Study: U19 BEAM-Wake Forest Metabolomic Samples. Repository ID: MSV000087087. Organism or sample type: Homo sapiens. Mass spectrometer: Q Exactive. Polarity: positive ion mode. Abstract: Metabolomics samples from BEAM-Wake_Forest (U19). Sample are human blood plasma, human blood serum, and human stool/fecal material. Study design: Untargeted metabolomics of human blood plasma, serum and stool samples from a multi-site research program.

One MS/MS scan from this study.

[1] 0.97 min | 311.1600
high (> 25 %): 311.160 [C15H23N2O5+ (precursor)], 211.108 [C10H15N2O3+], 111.055 [C5H7N2O+], 101.060 [C5H9O2+], 118.086 [C5H12NO2+], 195.066 [C10H11O4+] | mid (5–25 %): 55.055 [C4H7+], 112.076 [C6H10NO+], 268.129, 151.039 [C8H7O3+], 136.076 [C8H10NO+], 223.072 [C10H11N2O4+], 125.096 [C8H13O+], 70.065 [C4H8N+], 212.111, 74.097 [C4H12N+], 84.044 [C4H6NO+], 100.076 [C5H10NO+] | low (≤ 5 %): 143.107 [C8H15O2+], 193.097 [C10H13N2O2+], 83.049 [C5H7O+], 149.060 [C9H9O2+], 73.029 [C3H5O2+], 215.036, 120.081 [C8H10N+], 293.149 [C15H21N2O4+], 164.930, 237.160 [C13H21N2O2+]
Annotation: Best formula C15H22N2O5 as [M+H]+; not identified further.
